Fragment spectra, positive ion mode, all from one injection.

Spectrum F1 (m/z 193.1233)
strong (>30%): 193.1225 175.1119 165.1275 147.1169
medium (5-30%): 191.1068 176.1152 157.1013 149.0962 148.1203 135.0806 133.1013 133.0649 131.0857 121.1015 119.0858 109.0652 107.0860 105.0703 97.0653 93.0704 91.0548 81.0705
Ion formula C12H17O2+; adduct and structure open. Estimated probability 1.00. RT = 8.7 min.
Annotated peaks: 81.0705 C6H9+; 91.0548 C7H7+; 93.0704 C7H9+; 97.0653 C6H9O+; 105.0703 C8H9+; 107.0860 C8H11+; 109.0652 C7H9O+; 119.0858 C9H11+; 121.1015 C9H13+; 131.0857 C10H11+; 133.0649 C9H9O+; 133.1013 C10H13+; 135.0806 C9H11O+; 147.1169 C11H15+; 149.0962 C10H13O+; 157.1013 C12H13+; 165.1275 C11H17O+; 175.1119 C12H15O+; 193.1225 precursor

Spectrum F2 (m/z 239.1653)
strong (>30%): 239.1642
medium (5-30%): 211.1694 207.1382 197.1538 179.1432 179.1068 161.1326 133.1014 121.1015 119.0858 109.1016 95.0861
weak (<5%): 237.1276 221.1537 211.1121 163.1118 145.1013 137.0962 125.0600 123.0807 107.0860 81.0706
Ion formula C14H23O3+; adduct and structure open. Estimated probability 1.00. RT = 8.7 min.
Annotated peaks: 81.0706 C6H9+; 95.0861 C7H11+; 107.0860 C8H11+; 109.1016 C8H13+; 119.0858 C9H11+; 121.1015 C9H13+; 123.0807 C8H11O+; 125.0600 C7H9O2+; 133.1014 C10H13+; 137.0962 C9H13O+; 145.1013 C11H13+; 161.1326 C12H17+; 163.1118 C11H15O+; 179.1068 C11H15O2+; 179.1432 C12H19O+; 197.1538 C12H21O2+; 207.1382 C13H19O2+; 211.1694 C13H23O2+; 221.1537 C14H21O2+; 239.1642 precursor

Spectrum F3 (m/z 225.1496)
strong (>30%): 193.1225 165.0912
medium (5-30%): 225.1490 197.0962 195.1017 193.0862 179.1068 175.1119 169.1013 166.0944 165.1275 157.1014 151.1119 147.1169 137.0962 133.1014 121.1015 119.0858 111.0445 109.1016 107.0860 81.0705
Ion formula C13H21O3+; adduct and structure open. Estimated probability 1.00. RT = 8.7 min.
Annotated peaks: 81.0705 C6H9+; 107.0860 C8H11+; 109.1016 C8H13+; 111.0445 C6H7O2+; 119.0858 C9H11+; 121.1015 C9H13+; 133.1014 C10H13+; 137.0962 C9H13O+; 147.1169 C11H15+; 151.1119 C10H15O+; 157.1014 C12H13+; 165.0912 C10H13O2+; 165.1275 C11H17O+; 175.1119 C12H15O+; 179.1068 C11H15O2+; 193.1225 C12H17O2+; 195.1017 C11H15O3+; 225.1490 precursor

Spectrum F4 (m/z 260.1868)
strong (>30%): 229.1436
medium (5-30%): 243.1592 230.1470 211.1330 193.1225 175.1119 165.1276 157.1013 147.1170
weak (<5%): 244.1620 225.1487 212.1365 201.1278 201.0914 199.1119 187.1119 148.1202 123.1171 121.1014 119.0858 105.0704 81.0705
Ion formula C13H26NO4+; adduct and structure open. Estimated probability 1.00. RT = 8.7 min.
Annotated peaks: 81.0705 C6H9+; 147.1170 C11H15+; 157.1013 C12H13+; 165.1276 C11H17O+; 175.1119 C12H15O+; 193.1225 C12H17O2+; 211.1330 C12H19O3+; 229.1436 C12H21O4+; 243.1592 C13H23O4+

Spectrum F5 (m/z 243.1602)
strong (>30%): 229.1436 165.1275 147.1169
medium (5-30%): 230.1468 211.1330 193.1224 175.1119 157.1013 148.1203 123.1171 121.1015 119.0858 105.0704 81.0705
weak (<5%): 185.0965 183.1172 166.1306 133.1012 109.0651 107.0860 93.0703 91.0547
Ion formula C13H23O4+; adduct and structure open. Estimated probability 1.00. RT = 8.7 min.
Annotated peaks: 81.0705 C6H9+; 105.0704 C8H9+; 119.0858 C9H11+; 121.1015 C9H13+; 123.1171 C9H15+; 133.1012 C10H13+; 147.1169 C11H15+; 157.1013 C12H13+; 165.1275 C11H17O+; 175.1119 C12H15O+; 193.1224 C12H17O2+; 211.1330 C12H19O3+; 229.1436 C12H21O4+

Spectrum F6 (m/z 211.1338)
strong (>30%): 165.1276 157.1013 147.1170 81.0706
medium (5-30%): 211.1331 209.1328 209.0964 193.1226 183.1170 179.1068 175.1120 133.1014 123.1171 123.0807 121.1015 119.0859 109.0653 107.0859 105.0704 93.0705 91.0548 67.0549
Ion formula C12H19O3+; adduct and structure open. Estimated probability 1.00. RT = 8.7 min.
Annotated peaks: 67.0549 C5H7+; 81.0706 C6H9+; 91.0548 C7H7+; 93.0705 C7H9+; 105.0704 C8H9+; 107.0859 C8H11+; 109.0653 C7H9O+; 119.0859 C9H11+; 121.1015 C9H13+; 123.0807 C8H11O+; 123.1171 C9H15+; 133.1014 C10H13+; 147.1170 C11H15+; 157.1013 C12H13+; 165.1276 C11H17O+; 175.1120 C12H15O+; 179.1068 C11H15O2+; 193.1226 C12H17O2+; 211.1331 precursor

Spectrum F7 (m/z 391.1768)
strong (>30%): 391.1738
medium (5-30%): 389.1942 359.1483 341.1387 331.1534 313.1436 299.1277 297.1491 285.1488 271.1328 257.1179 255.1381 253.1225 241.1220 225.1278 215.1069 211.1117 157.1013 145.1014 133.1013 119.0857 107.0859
Likely formula C21H26O7 ([M+H]+, ion C21H27O7+). Estimated probability 0.99. RT = 8.8 min.
Annotated peaks: 107.0859 C8H11+; 119.0857 C9H11+; 133.1013 C10H13+; 145.1014 C11H13+; 157.1013 C12H13+; 211.1117 C15H15O+; 215.1069 C14H15O2+; 225.1278 C16H17O+; 241.1220 C16H17O2+; 253.1225 C17H17O2+; 255.1381 C17H19O2+; 257.1179 C16H17O3+; 271.1328 C17H19O3+; 285.1488 C18H21O3+; 297.1491 C19H21O3+; 299.1277 C18H19O4+; 313.1436 C19H21O4+; 331.1534 C19H23O5+; 341.1387 C20H21O5+; 359.1483 C20H23O6+; 391.1738 precursor
Candidates for C21H26O7 [M+H]+, with the chance of each: Salvinorin B, COC(=O)C1CC(O)C(=O)C2C1(C)CCC1C(=O)OC(c3ccoc3)CC12C 0.16; C=C1CC23CC1(O)CCC2C12C=COC(O1)C(C)(C(=O)OC)C2C3C(=O)OC 0.12; C=C1CC23CC1(O)CCC2C12CCCC(C(=O)OC)(C(=O)O1)C2C3C(=O)OC 0.12; COC(=O)C(C)C1OC(=O)C=C2C1CC1COC(=O)C3(C)C4OC4CC2(C)C13 (in silico) 0.03; C=C(C)C1CCC23OC2C(CC(C)(O)C=C2C=C(C=O)C(OC)(C1)O2)OC3=O (in silico) 0.03; something else 0.54

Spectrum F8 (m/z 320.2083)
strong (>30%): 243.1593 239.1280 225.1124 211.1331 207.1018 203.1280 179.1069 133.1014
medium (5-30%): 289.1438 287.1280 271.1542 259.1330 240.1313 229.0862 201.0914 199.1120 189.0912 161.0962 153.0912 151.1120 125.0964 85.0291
Likely formula C15H26O6 ([M+NH4]+, ion C15H30NO6+). Estimated probability 0.95. RT = 8.8 min.
Annotated peaks: 85.0291 C4H5O2+; 125.0964 C8H13O+; 133.1014 C10H13+; 151.1120 C10H15O+; 153.0912 C9H13O2+; 161.0962 C11H13O+; 189.0912 C12H13O2+; 203.1280 C10H19O4+; 207.1018 C12H15O3+; 211.1331 C12H19O3+; 225.1124 C12H17O4+; 239.1280 C13H19O4+; 243.1593 C13H23O4+; 271.1542 C14H23O5+

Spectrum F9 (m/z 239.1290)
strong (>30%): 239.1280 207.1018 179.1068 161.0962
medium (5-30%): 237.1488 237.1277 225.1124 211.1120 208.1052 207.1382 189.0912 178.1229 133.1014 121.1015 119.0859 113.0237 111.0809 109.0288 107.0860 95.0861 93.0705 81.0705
Ion formula C13H19O4+; adduct and structure open. Estimated probability 1.00. Co-elutes with F8, which gives this ion as a fragment: possibly formed in the source. RT = 8.8 min.
Annotated peaks: 81.0705 C6H9+; 93.0705 C7H9+; 95.0861 C7H11+; 107.0860 C8H11+; 109.0288 C6H5O2+; 111.0809 C7H11O+; 113.0237 C5H5O3+; 119.0859 C9H11+; 121.1015 C9H13+; 133.1014 C10H13+; 161.0962 C11H13O+; 179.1068 C11H15O2+; 189.0912 C12H13O2+; 207.1018 C12H15O3+; 225.1124 C12H17O4+; 239.1280 precursor

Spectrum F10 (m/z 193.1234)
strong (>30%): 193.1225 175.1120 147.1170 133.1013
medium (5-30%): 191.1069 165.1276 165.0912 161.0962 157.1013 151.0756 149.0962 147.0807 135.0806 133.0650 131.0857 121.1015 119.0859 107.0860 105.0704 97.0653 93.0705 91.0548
Ion formula C12H17O2+; adduct and structure open. Estimated probability 1.00. RT = 8.8 min.
Annotated peaks: 91.0548 C7H7+; 93.0705 C7H9+; 97.0653 C6H9O+; 105.0704 C8H9+; 107.0860 C8H11+; 119.0859 C9H11+; 121.1015 C9H13+; 131.0857 C10H11+; 133.0650 C9H9O+; 133.1013 C10H13+; 135.0806 C9H11O+; 147.0807 C10H11O+; 147.1170 C11H15+; 149.0962 C10H13O+; 151.0756 C9H11O2+; 157.1013 C12H13+; 161.0962 C11H13O+; 165.0912 C10H13O2+; 165.1276 C11H17O+; 175.1120 C12H15O+; 193.1225 precursor

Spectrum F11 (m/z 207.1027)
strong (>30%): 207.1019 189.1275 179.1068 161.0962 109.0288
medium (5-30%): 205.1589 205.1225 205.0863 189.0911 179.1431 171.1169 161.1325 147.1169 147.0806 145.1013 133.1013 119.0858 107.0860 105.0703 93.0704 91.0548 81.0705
Ion formula C12H15O3+; adduct and structure open. Estimated probability 1.00. RT = 8.8 min.
Annotated peaks: 81.0705 C6H9+; 91.0548 C7H7+; 93.0704 C7H9+; 105.0703 C8H9+; 107.0860 C8H11+; 109.0288 C6H5O2+; 119.0858 C9H11+; 133.1013 C10H13+; 145.1013 C11H13+; 147.0806 C10H11O+; 161.0962 C11H13O+; 179.1068 C11H15O2+; 189.0911 C12H13O2+; 207.1019 precursor

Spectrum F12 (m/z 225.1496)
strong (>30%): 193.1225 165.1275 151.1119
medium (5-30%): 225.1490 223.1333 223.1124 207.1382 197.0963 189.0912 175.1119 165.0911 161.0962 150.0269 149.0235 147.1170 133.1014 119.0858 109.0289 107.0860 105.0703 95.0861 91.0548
Ion formula C13H21O3+; adduct and structure open. Estimated probability 1.00. RT = 8.8 min.
Annotated peaks: 91.0548 C7H7+; 95.0861 C7H11+; 105.0703 C8H9+; 107.0860 C8H11+; 109.0289 C6H5O2+; 119.0858 C9H11+; 133.1014 C10H13+; 147.1170 C11H15+; 151.1119 C10H15O+; 161.0962 C11H13O+; 165.0911 C10H13O2+; 165.1275 C11H17O+; 175.1119 C12H15O+; 193.1225 C12H17O2+; 207.1382 C13H19O2+; 225.1490 precursor

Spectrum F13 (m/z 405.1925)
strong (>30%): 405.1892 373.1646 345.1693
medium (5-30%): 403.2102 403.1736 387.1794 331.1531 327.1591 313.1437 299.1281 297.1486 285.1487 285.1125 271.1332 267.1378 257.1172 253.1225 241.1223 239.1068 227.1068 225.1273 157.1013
Likely formula C22H28O7 ([M+H]+, ion C22H29O7+). Estimated probability 0.92. RT = 8.8 min.
Annotated peaks: 157.1013 C12H13+; 225.1273 C16H17O+; 227.1068 C15H15O2+; 239.1068 C16H15O2+; 241.1223 C16H17O2+; 253.1225 C17H17O2+; 257.1172 C16H17O3+; 267.1378 C18H19O2+; 271.1332 C17H19O3+; 285.1125 C17H17O4+; 285.1487 C18H21O3+; 297.1486 C19H21O3+; 299.1281 C18H19O4+; 313.1437 C19H21O4+; 327.1591 C20H23O4+; 331.1531 C19H23O5+; 345.1693 C20H25O5+; 373.1646 C21H25O6+; 387.1794 C22H27O6+; 405.1892 precursor
Candidates for C22H28O7 [M+H]+, with the chance of each: COC(=O)C1CC(OC)C(=O)C2C1(C)CCC1C(=O)OC(c3ccoc3)CC12C 0.15; COC1=CC(=O)C2CC3OC(OC)CC4C(C)=C(OC)C(=O)C(C2(C)C1=O)C34C 0.04; something else 0.81

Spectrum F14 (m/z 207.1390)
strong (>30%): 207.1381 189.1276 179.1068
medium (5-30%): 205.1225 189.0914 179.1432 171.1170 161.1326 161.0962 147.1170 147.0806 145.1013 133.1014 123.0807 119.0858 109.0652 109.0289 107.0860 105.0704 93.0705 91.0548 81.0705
Ion formula C13H19O2+; adduct and structure open. Estimated probability 0.99. RT = 8.8 min.
Annotated peaks: 81.0705 C6H9+; 91.0548 C7H7+; 93.0705 C7H9+; 105.0704 C8H9+; 107.0860 C8H11+; 109.0289 C6H5O2+; 109.0652 C7H9O+; 119.0858 C9H11+; 123.0807 C8H11O+; 133.1014 C10H13+; 145.1013 C11H13+; 147.0806 C10H11O+; 147.1170 C11H15+; 161.0962 C11H13O+; 161.1326 C12H17+; 171.1170 C13H15+; 179.1068 C11H15O2+; 179.1432 C12H19O+; 189.1276 C13H17O+; 207.1381 precursor

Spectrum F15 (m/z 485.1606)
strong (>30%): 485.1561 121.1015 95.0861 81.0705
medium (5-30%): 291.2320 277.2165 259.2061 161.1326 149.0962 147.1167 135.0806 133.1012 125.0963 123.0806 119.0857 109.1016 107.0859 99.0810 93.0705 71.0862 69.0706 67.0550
Formula C24H30O8 ([M+K]+), rings plus double bonds: 10. No structure assigned. RT = 8.8 min.
Annotated peaks: 67.0550 C5H7+; 69.0706 C5H9+; 71.0862 C5H11+; 81.0705 C6H9+; 93.0705 C7H9+; 95.0861 C7H11+; 99.0810 C6H11O+; 107.0859 C8H11+; 109.1016 C8H13+; 119.0857 C9H11+; 121.1015 C9H13+; 123.0806 C8H11O+; 125.0963 C8H13O+; 133.1012 C10H13+; 135.0806 C9H11O+; 147.1167 C11H15+; 149.0962 C10H13O+; 161.1326 C12H17+; 259.2061 C18H27O+; 485.1561 precursor

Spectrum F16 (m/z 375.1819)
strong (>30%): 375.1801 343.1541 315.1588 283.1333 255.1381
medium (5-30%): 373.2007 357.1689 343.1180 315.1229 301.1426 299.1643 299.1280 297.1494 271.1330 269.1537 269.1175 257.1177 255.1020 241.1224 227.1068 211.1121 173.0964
Ion formula C21H27O6+; adduct and structure open. Estimated probability 1.00. RT = 8.8 min.
Annotated peaks: 173.0964 C12H13O+; 211.1121 C15H15O+; 227.1068 C15H15O2+; 241.1224 C16H17O2+; 255.1020 C16H15O3+; 255.1381 C17H19O2+; 257.1177 C16H17O3+; 269.1175 C17H17O3+; 269.1537 C18H21O2+; 271.1330 C17H19O3+; 283.1333 C18H19O3+; 297.1494 C19H21O3+; 299.1280 C18H19O4+; 299.1643 C19H23O3+; 301.1426 C18H21O4+; 315.1229 C18H19O5+; 315.1588 C19H23O4+; 343.1541 C20H23O5+; 357.1689 C21H25O5+; 375.1801 precursor

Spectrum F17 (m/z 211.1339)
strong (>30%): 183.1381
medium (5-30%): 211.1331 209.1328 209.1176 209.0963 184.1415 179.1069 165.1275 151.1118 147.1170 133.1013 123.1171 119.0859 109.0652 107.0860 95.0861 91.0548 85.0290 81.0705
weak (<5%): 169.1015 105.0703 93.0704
Ion formula C12H19O3+; adduct and structure open. Estimated probability 1.00. RT = 8.8 min.
Annotated peaks: 81.0705 C6H9+; 85.0290 C4H5O2+; 91.0548 C7H7+; 93.0704 C7H9+; 95.0861 C7H11+; 105.0703 C8H9+; 107.0860 C8H11+; 109.0652 C7H9O+; 119.0859 C9H11+; 123.1171 C9H15+; 133.1013 C10H13+; 147.1170 C11H15+; 151.1118 C10H15O+; 165.1275 C11H17O+; 179.1069 C11H15O2+; 183.1381 C11H19O2+; 211.1331 precursor

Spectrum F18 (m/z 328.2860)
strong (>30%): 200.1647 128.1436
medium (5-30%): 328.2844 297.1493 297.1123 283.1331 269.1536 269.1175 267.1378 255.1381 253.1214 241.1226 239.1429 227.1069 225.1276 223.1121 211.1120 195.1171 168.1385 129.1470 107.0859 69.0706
Ion formula C19H38NO3+; adduct and structure open. Estimated probability 0.98. RT = 8.8 min.
Annotated peaks: 69.0706 C5H9+; 107.0859 C8H11+; 128.1436 C8H18N+; 168.1385 C10H18NO+; 200.1647 C11H22NO2+; 328.2844 precursor

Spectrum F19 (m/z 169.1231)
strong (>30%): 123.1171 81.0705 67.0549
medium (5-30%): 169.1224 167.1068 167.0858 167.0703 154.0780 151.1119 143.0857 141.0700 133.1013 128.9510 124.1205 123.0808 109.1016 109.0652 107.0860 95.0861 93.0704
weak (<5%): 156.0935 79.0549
Ion formula C10H17O2+; adduct and structure open. Estimated probability 1.00. RT = 8.9 min.
Annotated peaks: 67.0549 C5H7+; 79.0549 C6H7+; 81.0705 C6H9+; 93.0704 C7H9+; 95.0861 C7H11+; 107.0860 C8H11+; 109.0652 C7H9O+; 109.1016 C8H13+; 123.0808 C8H11O+; 123.1171 C9H15+; 133.1013 C10H13+; 151.1119 C10H15O+; 169.1224 precursor

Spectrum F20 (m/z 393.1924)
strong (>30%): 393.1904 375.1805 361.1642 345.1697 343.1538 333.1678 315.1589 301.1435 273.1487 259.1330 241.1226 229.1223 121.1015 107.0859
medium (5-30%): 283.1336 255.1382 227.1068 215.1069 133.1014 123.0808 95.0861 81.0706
Likely formula C21H28O7 ([M+H]+, ion C21H29O7+). Estimated probability 0.71. RT = 8.9 min.
Annotated peaks: 81.0706 C6H9+; 95.0861 C7H11+; 107.0859 C8H11+; 121.1015 C9H13+; 123.0808 C8H11O+; 133.1014 C10H13+; 215.1069 C14H15O2+; 227.1068 C15H15O2+; 229.1223 C15H17O2+; 241.1226 C16H17O2+; 255.1382 C17H19O2+; 259.1330 C16H19O3+; 273.1487 C17H21O3+; 283.1336 C18H19O3+; 301.1435 C18H21O4+; 315.1589 C19H23O4+; 343.1538 C20H23O5+; 345.1697 C20H25O5+; 361.1642 C20H25O6+; 375.1805 C21H27O6+; 393.1904 precursor

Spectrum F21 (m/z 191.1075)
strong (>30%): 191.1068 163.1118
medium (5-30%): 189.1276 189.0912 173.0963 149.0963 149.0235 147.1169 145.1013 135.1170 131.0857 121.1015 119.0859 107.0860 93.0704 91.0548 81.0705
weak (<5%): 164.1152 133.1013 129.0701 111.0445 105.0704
Ion formula C12H15O2+; adduct and structure open. Estimated probability 1.00. RT = 8.9 min.
Annotated peaks: 81.0705 C6H9+; 91.0548 C7H7+; 93.0704 C7H9+; 105.0704 C8H9+; 107.0860 C8H11+; 111.0445 C6H7O2+; 119.0859 C9H11+; 121.1015 C9H13+; 129.0701 C10H9+; 131.0857 C10H11+; 133.1013 C10H13+; 135.1170 C10H15+; 145.1013 C11H13+; 147.1169 C11H15+; 149.0963 C10H13O+; 163.1118 C11H15O+; 173.0963 C12H13O+; 191.1068 precursor

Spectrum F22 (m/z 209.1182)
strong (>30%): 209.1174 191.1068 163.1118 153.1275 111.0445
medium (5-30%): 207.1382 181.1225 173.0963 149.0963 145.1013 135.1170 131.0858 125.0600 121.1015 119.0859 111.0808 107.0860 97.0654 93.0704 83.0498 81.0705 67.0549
Ion formula C12H17O3+; adduct and structure open. Estimated probability 1.00. RT = 8.9 min.
Annotated peaks: 67.0549 C5H7+; 81.0705 C6H9+; 83.0498 C5H7O+; 93.0704 C7H9+; 97.0654 C6H9O+; 107.0860 C8H11+; 111.0445 C6H7O2+; 111.0808 C7H11O+; 119.0859 C9H11+; 121.1015 C9H13+; 125.0600 C7H9O2+; 131.0858 C10H11+; 135.1170 C10H15+; 145.1013 C11H13+; 149.0963 C10H13O+; 153.1275 C10H17O+; 163.1118 C11H15O+; 173.0963 C12H13O+; 181.1225 C11H17O2+; 191.1068 C12H15O2+; 209.1174 precursor

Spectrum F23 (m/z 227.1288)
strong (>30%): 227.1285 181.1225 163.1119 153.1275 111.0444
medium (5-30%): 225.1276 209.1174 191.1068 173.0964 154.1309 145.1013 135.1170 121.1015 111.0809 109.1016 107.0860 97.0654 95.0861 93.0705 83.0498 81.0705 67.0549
Ion formula C12H19O4+; adduct and structure open. Estimated probability 1.00. RT = 8.9 min.
Annotated peaks: 67.0549 C5H7+; 81.0705 C6H9+; 83.0498 C5H7O+; 93.0705 C7H9+; 95.0861 C7H11+; 97.0654 C6H9O+; 107.0860 C8H11+; 109.1016 C8H13+; 111.0444 C6H7O2+; 111.0809 C7H11O+; 121.1015 C9H13+; 135.1170 C10H15+; 145.1013 C11H13+; 153.1275 C10H17O+; 163.1119 C11H15O+; 173.0964 C12H13O+; 181.1225 C11H17O2+; 191.1068 C12H15O2+; 209.1174 C12H17O3+; 227.1285 precursor

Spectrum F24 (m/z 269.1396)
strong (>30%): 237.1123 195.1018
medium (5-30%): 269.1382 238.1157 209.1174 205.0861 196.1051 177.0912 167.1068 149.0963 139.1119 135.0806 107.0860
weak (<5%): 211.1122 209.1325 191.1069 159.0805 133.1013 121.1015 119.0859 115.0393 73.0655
Likely formula C14H20O5 ([M+H]+, ion C14H21O5+). Estimated probability 0.96. RT = 8.9 min.
Annotated peaks: 107.0860 C8H11+; 121.1015 C9H13+; 135.0806 C9H11O+; 139.1119 C9H15O+; 149.0963 C10H13O+; 167.1068 C10H15O2+; 177.0912 C11H13O2+; 191.1069 C12H15O2+; 195.1018 C11H15O3+; 205.0861 C12H13O3+; 209.1174 C12H17O3+; 237.1123 C13H17O4+; 269.1382 precursor

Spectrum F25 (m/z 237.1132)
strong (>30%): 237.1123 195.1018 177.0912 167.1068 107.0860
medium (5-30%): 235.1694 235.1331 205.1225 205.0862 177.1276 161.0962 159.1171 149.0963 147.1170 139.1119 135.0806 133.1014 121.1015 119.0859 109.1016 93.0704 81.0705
Ion formula C13H17O4+; adduct and structure open. Estimated probability 0.99. RT = 8.9 min.
Annotated peaks: 81.0705 C6H9+; 93.0704 C7H9+; 107.0860 C8H11+; 109.1016 C8H13+; 119.0859 C9H11+; 121.1015 C9H13+; 133.1014 C10H13+; 135.0806 C9H11O+; 139.1119 C9H15O+; 147.1170 C11H15+; 149.0963 C10H13O+; 159.1171 C12H15+; 161.0962 C11H13O+; 167.1068 C10H15O2+; 177.0912 C11H13O2+; 195.1018 C11H15O3+; 205.0862 C12H13O3+; 237.1123 precursor

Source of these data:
Listed for the study as a whole: Synechococcus, environmental samples
Mass spectrometer: Q Exactive HF-X
Preparation in this study: Solid-phase extracted (PPL) marine DOM samples; LC-MS/MS on Q Exactive HF-X, positive ionisation, MS2 acquisition.
Method: positive mode, MS2, Q Exactive HF-X
Dataset: DOM Interlab-LCMS 2021 - lab 18
Accession: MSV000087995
